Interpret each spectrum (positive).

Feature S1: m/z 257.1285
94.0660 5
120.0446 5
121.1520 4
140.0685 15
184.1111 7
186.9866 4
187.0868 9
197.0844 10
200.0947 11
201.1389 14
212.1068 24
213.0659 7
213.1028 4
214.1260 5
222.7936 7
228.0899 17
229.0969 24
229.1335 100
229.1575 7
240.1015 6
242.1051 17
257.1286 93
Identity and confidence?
Composition C15H17N2O2+; not identified further. Estimated probability 1.00. Elutes at 8.3 min.
Fragment ions: m/z 94.0660 C6H8N+; m/z 120.0446 C7H6NO+; m/z 187.0868 C11H11N2O+ (loss of C4H6O); m/z 200.0947 C12H12N2O+•; m/z 201.1389 C13H17N2+ (loss of C2O2); m/z 212.1068 C14H14NO+ (loss of CH3NO); m/z 213.0659 C12H9N2O2+ (loss of C3H8); m/z 213.1028 C13H13N2O+ (loss of C2H4O); m/z 228.0899 C13H12N2O2+•; m/z 229.0969 C13H13N2O2+ (loss of C2H4); m/z 229.1335 C14H17N2O+ (loss of CO); m/z 242.1051 C14H14N2O2+•; m/z 257.1286 precursor

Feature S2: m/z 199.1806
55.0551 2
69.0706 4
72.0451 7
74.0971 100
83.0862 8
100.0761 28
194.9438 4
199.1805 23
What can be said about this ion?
Likely formula C11H22N2O ([M+H]+, ion C11H23N2O+). Likely class: Organic carbonic acids and derivatives. Estimated probability 0.96. Elutes at 8.3 min.
Fragment ions: m/z 72.0451 C3H6NO+; m/z 74.0971 C4H12N+; m/z 83.0862 C6H11+; m/z 100.0761 C5H10NO+ (loss of C6H13N); m/z 199.1805 precursor
Chance of each structure for C11H22N2O [M+H]+: 3-cyclohexyl-1,1-diethylurea, CCN(CC)C(=O)NC1CCCCC1, p=20%; none of these, p=80%

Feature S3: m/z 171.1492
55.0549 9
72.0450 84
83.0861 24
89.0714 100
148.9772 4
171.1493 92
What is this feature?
Likely formula C9H18N2O ([M+H]+, ion C9H19N2O+). Estimated probability 0.91. Elutes at 8.3 min.
Fragment ions: m/z 55.0549 C4H7+; m/z 72.0450 C3H6NO+ (loss of C6H13N); m/z 83.0861 C6H11+ (loss of C3H8N2O); m/z 89.0714 C3H9N2O+ (loss of C6H10); m/z 171.1493 precursor
Chance of each structure for C9H18N2O [M+H]+: 3-Cyclohexyl-1,1-dimethylurea, CN(C)C(=O)NC1CCCCC1, p=28%; none of these, p=72%

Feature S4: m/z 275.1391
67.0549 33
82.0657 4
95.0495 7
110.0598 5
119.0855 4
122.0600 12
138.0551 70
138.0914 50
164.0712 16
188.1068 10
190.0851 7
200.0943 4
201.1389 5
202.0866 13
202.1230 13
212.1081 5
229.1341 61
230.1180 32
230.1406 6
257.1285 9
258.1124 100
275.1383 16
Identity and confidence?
Composition C15H19N2O3+; not identified further. Estimated probability 0.98. Elutes at 8.3 min.
Fragment ions: m/z 67.0549 C5H7+; m/z 95.0495 C6H7O+; m/z 110.0598 C6H8NO+; m/z 122.0600 C7H8NO+; m/z 138.0551 C7H8NO2+; m/z 138.0914 C8H12NO+; m/z 164.0712 C9H10NO2+; m/z 188.1068 C12H14NO+ (loss of C3H5NO2); m/z 201.1389 C13H17N2+ (loss of C2H2O3); m/z 202.0866 C12H12NO2+ (loss of C3H7NO); m/z 202.1230 C13H16NO+ (loss of C2H3NO2); m/z 212.1081 C14H14NO+ (loss of CH5NO2); m/z 229.1341 C14H17N2O+ (loss of CH2O2); m/z 230.1180 C14H16NO2+ (loss of CH3NO); m/z 257.1285 C15H17N2O2+ (loss of H2O); m/z 258.1124 C15H16NO3+ (loss of NH3); m/z 275.1383 precursor

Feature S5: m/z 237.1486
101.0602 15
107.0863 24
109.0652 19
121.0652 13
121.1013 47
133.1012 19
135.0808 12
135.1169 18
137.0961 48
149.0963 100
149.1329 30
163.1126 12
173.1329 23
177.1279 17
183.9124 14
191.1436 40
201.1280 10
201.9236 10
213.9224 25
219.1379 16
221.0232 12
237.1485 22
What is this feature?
Composition C14H21O3+; not identified further. Estimated probability 1.00. Elutes at 8.3 min.
Fragment ions: m/z 101.0602 C5H9O2+; m/z 107.0863 C8H11+; m/z 109.0652 C7H9O+; m/z 121.0652 C8H9O+; m/z 121.1013 C9H13+; m/z 133.1012 C10H13+; m/z 135.0808 C9H11O+; m/z 135.1169 C10H15+; m/z 137.0961 C9H13O+; m/z 149.0963 C10H13O+ (loss of C4H8O2); m/z 149.1329 C11H17+ (loss of C3H4O3); m/z 163.1126 C11H15O+ (loss of C3H6O2); m/z 173.1329 C13H17+ (loss of CH2O2 + H2O); m/z 177.1279 C12H17O+ (loss of C2H4O2); m/z 191.1436 C13H19O+ (loss of CH2O2); m/z 201.1280 C14H17O+ (loss of 2 H2O); m/z 219.1379 C14H19O2+ (loss of H2O); m/z 237.1485 precursor

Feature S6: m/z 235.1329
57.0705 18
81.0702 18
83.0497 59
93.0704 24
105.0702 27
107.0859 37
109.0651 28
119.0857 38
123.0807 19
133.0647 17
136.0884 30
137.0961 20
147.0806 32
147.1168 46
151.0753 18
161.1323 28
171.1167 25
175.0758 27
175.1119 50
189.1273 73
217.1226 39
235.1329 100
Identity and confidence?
Composition C14H19O3+; not identified further. Estimated probability 1.00. Elutes at 8.3 min.
Fragment ions: m/z 57.0705 C4H9+; m/z 81.0702 C6H9+; m/z 83.0497 C5H7O+; m/z 93.0704 C7H9+; m/z 105.0702 C8H9+; m/z 107.0859 C8H11+; m/z 109.0651 C7H9O+; m/z 119.0857 C9H11+; m/z 123.0807 C8H11O+; m/z 133.0647 C9H9O+; m/z 136.0884 C9H12O+•; m/z 137.0961 C9H13O+ (loss of C5H6O2); m/z 147.0806 C10H11O+ (loss of C4H8O2); m/z 147.1168 C11H15+ (loss of C3H4O3); m/z 151.0753 C9H11O2+ (loss of C5H8O); m/z 161.1323 C12H17+ (loss of C2H2O3); m/z 171.1167 C13H15+ (loss of CH2O2 + H2O); m/z 175.0758 C11H11O2+ (loss of C3H8O); m/z 175.1119 C12H15O+ (loss of C2H4O2); m/z 189.1273 C13H17O+ (loss of CH2O2); m/z 217.1226 C14H17O2+ (loss of H2O); m/z 235.1329 precursor

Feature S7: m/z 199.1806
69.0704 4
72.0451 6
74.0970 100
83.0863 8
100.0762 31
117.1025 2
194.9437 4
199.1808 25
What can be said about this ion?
Likely formula C11H22N2O ([M+H]+, ion C11H23N2O+). Likely class: Organic carbonic acids and derivatives. Estimated probability 0.96. Elutes at 8.4 min.
Fragment ions: m/z 72.0451 C3H6NO+; m/z 74.0970 C4H12N+; m/z 83.0863 C6H11+; m/z 100.0762 C5H10NO+ (loss of C6H13N); m/z 199.1808 precursor
Chance of each structure for C11H22N2O [M+H]+: 3-cyclohexyl-1,1-diethylurea, CCN(CC)C(=O)NC1CCCCC1, p=20%; none of these, p=80%

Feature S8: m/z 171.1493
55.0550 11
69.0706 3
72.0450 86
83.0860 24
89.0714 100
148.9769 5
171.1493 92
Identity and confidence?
Likely formula C9H18N2O ([M+H]+, ion C9H19N2O+). Estimated probability 0.90. Elutes at 8.4 min.
Fragment ions: m/z 55.0550 C4H7+; m/z 72.0450 C3H6NO+ (loss of C6H13N); m/z 83.0860 C6H11+ (loss of C3H8N2O); m/z 89.0714 C3H9N2O+ (loss of C6H10); m/z 171.1493 precursor
Chance of each structure for C9H18N2O [M+H]+: 3-Cyclohexyl-1,1-dimethylurea, CN(C)C(=O)NC1CCCCC1, p=28%; none of these, p=72%

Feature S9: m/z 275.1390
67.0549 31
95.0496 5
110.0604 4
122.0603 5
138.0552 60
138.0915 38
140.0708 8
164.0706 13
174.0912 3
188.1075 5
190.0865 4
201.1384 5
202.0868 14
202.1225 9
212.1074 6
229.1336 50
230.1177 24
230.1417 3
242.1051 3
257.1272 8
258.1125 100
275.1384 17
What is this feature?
Composition C15H19N2O3+; not identified further. Estimated probability 0.98. Elutes at 8.4 min.
Fragment ions: m/z 67.0549 C5H7+; m/z 95.0496 C6H7O+; m/z 122.0603 C7H8NO+; m/z 138.0552 C7H8NO2+; m/z 138.0915 C8H12NO+; m/z 140.0708 C7H10NO2+; m/z 164.0706 C9H10NO2+; m/z 188.1075 C12H14NO+ (loss of C3H5NO2); m/z 190.0865 C11H12NO2+ (loss of C4H7NO); m/z 201.1384 C13H17N2+ (loss of C2H2O3); m/z 202.0868 C12H12NO2+ (loss of C3H7NO); m/z 202.1225 C13H16NO+ (loss of C2H3NO2); m/z 212.1074 C14H14NO+ (loss of CH5NO2); m/z 229.1336 C14H17N2O+ (loss of CH2O2); m/z 230.1177 C14H16NO2+ (loss of CH3NO); m/z 258.1125 C15H16NO3+ (loss of NH3); m/z 275.1384 precursor

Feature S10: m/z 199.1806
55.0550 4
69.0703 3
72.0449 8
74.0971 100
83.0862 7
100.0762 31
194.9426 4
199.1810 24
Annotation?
Likely formula C11H22N2O ([M+H]+, ion C11H23N2O+). Likely class: Organic carbonic acids and derivatives. Estimated probability 0.96. Elutes at 8.5 min.
Fragment ions: m/z 72.0449 C3H6NO+; m/z 74.0971 C4H12N+; m/z 83.0862 C6H11+; m/z 100.0762 C5H10NO+ (loss of C6H13N); m/z 199.1810 precursor
Chance of each structure for C11H22N2O [M+H]+: 3-cyclohexyl-1,1-diethylurea, CCN(CC)C(=O)NC1CCCCC1, p=20%; none of these, p=80%

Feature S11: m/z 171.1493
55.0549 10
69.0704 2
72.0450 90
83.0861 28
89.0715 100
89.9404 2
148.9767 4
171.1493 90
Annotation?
Likely formula C9H18N2O ([M+H]+, ion C9H19N2O+). Estimated probability 0.91. Elutes at 8.5 min.
Fragment ions: m/z 55.0549 C4H7+; m/z 72.0450 C3H6NO+ (loss of C6H13N); m/z 83.0861 C6H11+ (loss of C3H8N2O); m/z 89.0715 C3H9N2O+ (loss of C6H10); m/z 171.1493 precursor
Chance of each structure for C9H18N2O [M+H]+: 3-Cyclohexyl-1,1-dimethylurea, CN(C)C(=O)NC1CCCCC1, p=28%; none of these, p=72%

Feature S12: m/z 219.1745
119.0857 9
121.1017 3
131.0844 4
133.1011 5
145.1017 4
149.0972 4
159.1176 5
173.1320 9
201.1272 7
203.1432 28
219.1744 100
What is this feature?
Composition C15H23O+; not identified further. Estimated probability 1.00. Elutes at 8.5 min.
Fragment ions: m/z 119.0857 C9H11+; m/z 121.1017 C9H13+ (loss of C6H10O); m/z 133.1011 C10H13+ (loss of C5H10O); m/z 145.1017 C11H13+ (loss of C4H10O); m/z 149.0972 C10H13O+ (loss of C5H10); m/z 159.1176 C12H15+ (loss of C3H8O); m/z 173.1320 C13H17+ (loss of C2H6O); m/z 203.1432 C14H19O+ (loss of CH4); m/z 219.1744 precursor

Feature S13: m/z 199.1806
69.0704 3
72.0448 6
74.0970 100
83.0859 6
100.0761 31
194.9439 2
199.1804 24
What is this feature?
Likely formula C11H22N2O ([M+H]+, ion C11H23N2O+). Likely class: Organic carbonic acids and derivatives. Estimated probability 0.96. Elutes at 8.6 min.
Fragment ions: m/z 72.0448 C3H6NO+; m/z 74.0970 C4H12N+; m/z 83.0859 C6H11+; m/z 100.0761 C5H10NO+ (loss of C6H13N); m/z 199.1804 precursor
Chance of each structure for C11H22N2O [M+H]+: 3-cyclohexyl-1,1-diethylurea, CCN(CC)C(=O)NC1CCCCC1, p=20%; none of these, p=80%

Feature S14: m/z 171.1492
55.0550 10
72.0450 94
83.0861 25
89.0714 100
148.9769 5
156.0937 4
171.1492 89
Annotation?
Likely formula C9H18N2O ([M+H]+, ion C9H19N2O+). Estimated probability 0.91. Elutes at 8.6 min.
Fragment ions: m/z 55.0550 C4H7+; m/z 72.0450 C3H6NO+ (loss of C6H13N); m/z 83.0861 C6H11+ (loss of C3H8N2O); m/z 89.0714 C3H9N2O+ (loss of C6H10); m/z 171.1492 precursor
Chance of each structure for C9H18N2O [M+H]+: 3-Cyclohexyl-1,1-dimethylurea, CN(C)C(=O)NC1CCCCC1, p=28%; none of these, p=72%

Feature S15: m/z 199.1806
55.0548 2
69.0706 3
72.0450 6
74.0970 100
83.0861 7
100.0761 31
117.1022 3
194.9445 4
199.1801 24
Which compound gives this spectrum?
Likely formula C11H22N2O ([M+H]+, ion C11H23N2O+). Likely class: Organic carbonic acids and derivatives. Estimated probability 0.96. Elutes at 8.6 min.
Fragment ions: m/z 72.0450 C3H6NO+; m/z 74.0970 C4H12N+; m/z 83.0861 C6H11+; m/z 100.0761 C5H10NO+ (loss of C6H13N); m/z 199.1801 precursor
Chance of each structure for C11H22N2O [M+H]+: 3-cyclohexyl-1,1-diethylurea, CCN(CC)C(=O)NC1CCCCC1, p=20%; none of these, p=80%

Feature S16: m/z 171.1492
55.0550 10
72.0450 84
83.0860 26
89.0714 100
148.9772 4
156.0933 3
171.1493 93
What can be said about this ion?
Likely formula C9H18N2O ([M+H]+, ion C9H19N2O+). Estimated probability 0.91. Elutes at 8.6 min.
Fragment ions: m/z 55.0550 C4H7+; m/z 72.0450 C3H6NO+ (loss of C6H13N); m/z 83.0860 C6H11+ (loss of C3H8N2O); m/z 89.0714 C3H9N2O+ (loss of C6H10); m/z 171.1493 precursor
Chance of each structure for C9H18N2O [M+H]+: 3-Cyclohexyl-1,1-dimethylurea, CN(C)C(=O)NC1CCCCC1, p=28%; none of these, p=72%

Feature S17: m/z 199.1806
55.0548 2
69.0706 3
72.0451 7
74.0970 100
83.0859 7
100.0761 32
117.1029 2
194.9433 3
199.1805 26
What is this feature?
Likely formula C11H22N2O ([M+H]+, ion C11H23N2O+). Estimated probability 0.96. Elutes at 8.7 min.
Fragment ions: m/z 72.0451 C3H6NO+; m/z 74.0970 C4H12N+; m/z 83.0859 C6H11+; m/z 100.0761 C5H10NO+ (loss of C6H13N); m/z 199.1805 precursor
Chance of each structure for C11H22N2O [M+H]+: 3-cyclohexyl-1,1-diethylurea, CCN(CC)C(=O)NC1CCCCC1, p=20%; none of these, p=80%

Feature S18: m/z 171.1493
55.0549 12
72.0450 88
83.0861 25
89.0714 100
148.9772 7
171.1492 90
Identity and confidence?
Likely formula C9H18N2O ([M+H]+, ion C9H19N2O+). Estimated probability 0.91. Elutes at 8.7 min.
Fragment ions: m/z 55.0549 C4H7+; m/z 72.0450 C3H6NO+ (loss of C6H13N); m/z 83.0861 C6H11+ (loss of C3H8N2O); m/z 89.0714 C3H9N2O+ (loss of C6H10); m/z 171.1492 precursor
Chance of each structure for C9H18N2O [M+H]+: 3-Cyclohexyl-1,1-dimethylurea, CN(C)C(=O)NC1CCCCC1, p=28%; none of these, p=72%

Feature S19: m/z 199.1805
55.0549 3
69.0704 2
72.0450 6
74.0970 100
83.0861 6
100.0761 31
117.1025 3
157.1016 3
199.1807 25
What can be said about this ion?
Likely formula C11H22N2O ([M+H]+, ion C11H23N2O+). Likely class: Organic carbonic acids and derivatives. Estimated probability 0.96. Elutes at 8.8 min.
Fragment ions: m/z 72.0450 C3H6NO+; m/z 74.0970 C4H12N+; m/z 83.0861 C6H11+; m/z 100.0761 C5H10NO+ (loss of C6H13N); m/z 199.1807 precursor
Chance of each structure for C11H22N2O [M+H]+: 3-cyclohexyl-1,1-diethylurea, CCN(CC)C(=O)NC1CCCCC1, p=20%; none of these, p=80%

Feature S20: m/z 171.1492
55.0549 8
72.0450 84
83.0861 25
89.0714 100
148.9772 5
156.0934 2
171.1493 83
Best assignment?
Likely formula C9H18N2O ([M+H]+, ion C9H19N2O+). Estimated probability 0.91. Elutes at 8.8 min.
Fragment ions: m/z 55.0549 C4H7+; m/z 72.0450 C3H6NO+ (loss of C6H13N); m/z 83.0861 C6H11+ (loss of C3H8N2O); m/z 89.0714 C3H9N2O+ (loss of C6H10); m/z 171.1493 precursor
Chance of each structure for C9H18N2O [M+H]+: 3-Cyclohexyl-1,1-dimethylurea, CN(C)C(=O)NC1CCCCC1, p=28%; none of these, p=72%

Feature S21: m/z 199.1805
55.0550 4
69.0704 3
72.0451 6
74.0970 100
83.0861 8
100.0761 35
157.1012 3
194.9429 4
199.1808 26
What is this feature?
Likely formula C11H22N2O ([M+H]+, ion C11H23N2O+). Likely class: Organic carbonic acids and derivatives. Estimated probability 0.96. Elutes at 8.9 min.
Fragment ions: m/z 72.0451 C3H6NO+; m/z 74.0970 C4H12N+; m/z 83.0861 C6H11+; m/z 100.0761 C5H10NO+ (loss of C6H13N); m/z 199.1808 precursor
Chance of each structure for C11H22N2O [M+H]+: 3-cyclohexyl-1,1-diethylurea, CCN(CC)C(=O)NC1CCCCC1, p=20%; none of these, p=80%

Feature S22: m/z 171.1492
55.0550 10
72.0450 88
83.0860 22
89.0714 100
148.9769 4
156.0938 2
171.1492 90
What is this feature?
Likely formula C9H18N2O ([M+H]+, ion C9H19N2O+). Estimated probability 0.91. Elutes at 8.9 min.
Fragment ions: m/z 55.0550 C4H7+; m/z 72.0450 C3H6NO+ (loss of C6H13N); m/z 83.0860 C6H11+ (loss of C3H8N2O); m/z 89.0714 C3H9N2O+ (loss of C6H10); m/z 171.1492 precursor
Chance of each structure for C9H18N2O [M+H]+: 3-Cyclohexyl-1,1-dimethylurea, CN(C)C(=O)NC1CCCCC1, p=28%; none of these, p=72%

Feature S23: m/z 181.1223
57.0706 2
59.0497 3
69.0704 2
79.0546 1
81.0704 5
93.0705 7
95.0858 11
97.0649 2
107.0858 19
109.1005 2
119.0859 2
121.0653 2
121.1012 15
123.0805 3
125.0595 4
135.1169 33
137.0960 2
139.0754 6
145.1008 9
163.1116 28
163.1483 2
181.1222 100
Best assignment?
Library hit: Dihydroactinidiolide; C11H16O2; [M+H]+; CC1(C)CCCC2(C)OC(=O)C=C12. (Organoheterocyclic compounds > Benzofurans). Elutes at 9.0 min.
Fragment ions: m/z 57.0706 C4H9+; m/z 59.0497 C3H7O+; m/z 69.0704 C5H9+; m/z 79.0546 C6H7+; m/z 81.0704 C6H9+; m/z 93.0705 C7H9+ (loss of C4H8O2); m/z 95.0858 C7H11+ (loss of C4H6O2); m/z 97.0649 C6H9O+ (loss of C5H8O); m/z 107.0858 C8H11+ (loss of C3H6O2); m/z 109.1005 C8H13+ (loss of C3H4O2); m/z 119.0859 C9H11+ (loss of C2H6O2); m/z 121.0653 C8H9O+ (loss of C3H8O); m/z 121.1012 C9H13+ (loss of C2H4O2); m/z 123.0805 C8H11O+ (loss of C3H6O); m/z 125.0595 C7H9O2+ (loss of C4H8); m/z 135.1169 C10H15+ (loss of CH2O2); m/z 139.0754 C8H11O2+ (loss of C3H6); m/z 145.1008 C11H13+ (loss of 2 H2O); m/z 163.1116 C11H15O+ (loss of H2O); m/z 181.1222 precursor

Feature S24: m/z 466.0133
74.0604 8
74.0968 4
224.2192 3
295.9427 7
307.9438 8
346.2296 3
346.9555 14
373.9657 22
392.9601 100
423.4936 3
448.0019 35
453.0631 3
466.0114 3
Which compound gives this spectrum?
Not annotated. Elutes at 9.0 min.

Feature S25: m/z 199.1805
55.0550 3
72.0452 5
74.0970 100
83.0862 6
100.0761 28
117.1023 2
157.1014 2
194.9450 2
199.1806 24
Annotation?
Likely formula C11H22N2O ([M+H]+, ion C11H23N2O+). Likely class: Organic carbonic acids and derivatives. Estimated probability 0.96. Elutes at 9.0 min.
Fragment ions: m/z 72.0452 C3H6NO+; m/z 74.0970 C4H12N+; m/z 83.0862 C6H11+; m/z 100.0761 C5H10NO+ (loss of C6H13N); m/z 199.1806 precursor
Chance of each structure for C11H22N2O [M+H]+: 3-cyclohexyl-1,1-diethylurea, CCN(CC)C(=O)NC1CCCCC1, p=20%; none of these, p=80%

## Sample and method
Organism or sample type: Stanieria cyanosphaera SAG 33.87
Instrument: Q Exactive HF
Preparation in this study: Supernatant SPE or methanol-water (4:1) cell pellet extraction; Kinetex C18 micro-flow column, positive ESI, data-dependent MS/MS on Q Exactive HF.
Sample: method: C18 reverse phase, positive ESI, Q Exactive HF; material: culture supernatant (SPE); extract: solid-phase extraction of supernatant
Data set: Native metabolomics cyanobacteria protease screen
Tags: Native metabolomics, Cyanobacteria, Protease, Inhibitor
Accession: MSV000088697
